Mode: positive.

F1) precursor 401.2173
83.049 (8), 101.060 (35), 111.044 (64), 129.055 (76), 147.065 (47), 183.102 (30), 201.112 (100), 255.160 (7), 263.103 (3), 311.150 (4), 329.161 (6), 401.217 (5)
Assigned ions: 201.112 C10H17O4+, 183.102 C10H15O3+, 147.065 C6H11O4+, 129.055 C6H9O3+, 111.044 C6H7O2+, 101.060 C5H9O2+. Composition C20H33O8+; not identified further. Confidence 1.00. RT 0.4 min.

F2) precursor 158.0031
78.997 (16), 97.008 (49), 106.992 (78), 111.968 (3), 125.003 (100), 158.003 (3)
No annotation. RT 0.6 min.

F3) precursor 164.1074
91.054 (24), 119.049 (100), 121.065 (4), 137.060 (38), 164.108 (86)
Assigned ions: 119.049 C8H7O+, 91.054 C7H7+. Composition C10H14NO+; not identified further. Confidence 1.00. RT 0.7 min.
Structure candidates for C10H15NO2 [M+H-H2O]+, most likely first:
N,N-Dimethyldopamine, CN(C)CCc1ccc(O)c(O)c1: 0.20
not listed: 0.80

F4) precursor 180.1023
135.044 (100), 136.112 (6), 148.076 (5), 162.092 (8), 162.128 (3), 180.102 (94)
Fragment formulas: 162.092 C10H12NO+, 135.044 C8H7O2+. Composition C10H14NO2+; not identified further. Confidence 1.00. RT 0.7 min.

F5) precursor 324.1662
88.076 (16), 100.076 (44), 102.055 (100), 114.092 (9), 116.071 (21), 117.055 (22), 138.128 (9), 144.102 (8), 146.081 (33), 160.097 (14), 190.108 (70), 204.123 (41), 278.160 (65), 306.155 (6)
Unknown. RT 0.7 min.

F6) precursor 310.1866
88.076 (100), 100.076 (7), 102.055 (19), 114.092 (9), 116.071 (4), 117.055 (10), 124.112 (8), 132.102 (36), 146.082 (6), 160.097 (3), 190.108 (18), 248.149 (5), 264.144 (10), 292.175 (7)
Not annotated. RT 0.7 min.

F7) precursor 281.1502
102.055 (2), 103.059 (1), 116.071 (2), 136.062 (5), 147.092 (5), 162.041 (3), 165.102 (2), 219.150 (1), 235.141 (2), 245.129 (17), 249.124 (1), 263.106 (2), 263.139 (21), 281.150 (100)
Assigned ions: 263.139 C14H19N2O3+, 245.129 C14H17N2O2+, 165.102 C9H13N2O+, 147.092 C9H11N2+. Composition C14H21N2O4+; not identified further. Confidence 0.99. RT 0.7 min.

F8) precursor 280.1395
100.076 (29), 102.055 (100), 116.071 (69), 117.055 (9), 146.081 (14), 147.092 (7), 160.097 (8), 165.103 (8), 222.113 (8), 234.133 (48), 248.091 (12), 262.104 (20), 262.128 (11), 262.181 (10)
Main product ions: 116.071 C5H10NO2+, 102.055 C4H8NO2+. Ion formula probably C11H22NO7+. Confidence 0.63. RT 0.7 min.

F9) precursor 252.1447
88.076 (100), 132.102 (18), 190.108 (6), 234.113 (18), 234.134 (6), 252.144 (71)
Fragments: 234.134 C10H20NO5+, 132.102 C6H14NO2+, 88.076 C4H10NO+. Ion formula probably C10H22NO6+. Confidence 0.72. RT 0.8 min.

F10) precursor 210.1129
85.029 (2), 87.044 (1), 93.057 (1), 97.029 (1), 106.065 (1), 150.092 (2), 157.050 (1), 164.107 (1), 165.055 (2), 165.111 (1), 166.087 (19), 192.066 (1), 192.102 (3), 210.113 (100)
Peaks explained: 192.102 C11H14NO2+, 166.087 C9H12NO2+, 165.055 C9H9O3+. Ion C11H16NO3+, likely [M+H]+ of C11H15NO3; structure open. Confidence 0.84. RT 0.8 min.

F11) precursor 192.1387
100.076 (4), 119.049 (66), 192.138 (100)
Fragment formulas: 119.049 C8H7O+, 100.076 C5H10NO+. Composition C12H18NO+; not identified further. Confidence 1.00. RT 0.8 min.

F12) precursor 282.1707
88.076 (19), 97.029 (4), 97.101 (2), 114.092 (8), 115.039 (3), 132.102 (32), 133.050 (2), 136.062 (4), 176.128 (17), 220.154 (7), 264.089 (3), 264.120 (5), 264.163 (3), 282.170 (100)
Fragments: 176.128 C8H18NO3+, 132.102 C6H14NO2+, 114.092 C6H12NO+, 88.076 C4H10NO+. Composition C15H24NO4+; not identified further. Confidence 0.99. RT 0.8 min.

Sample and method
Source given for the study: environmental samples
Acquired on: Q Exactive
Study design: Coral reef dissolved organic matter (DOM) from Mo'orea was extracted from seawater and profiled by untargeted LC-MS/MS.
Setting: coral reef, Mo'orea
Method: Q Exactive LC-MS/MS, PPL extract
Material: seawater DOM (PPL extract)
Study: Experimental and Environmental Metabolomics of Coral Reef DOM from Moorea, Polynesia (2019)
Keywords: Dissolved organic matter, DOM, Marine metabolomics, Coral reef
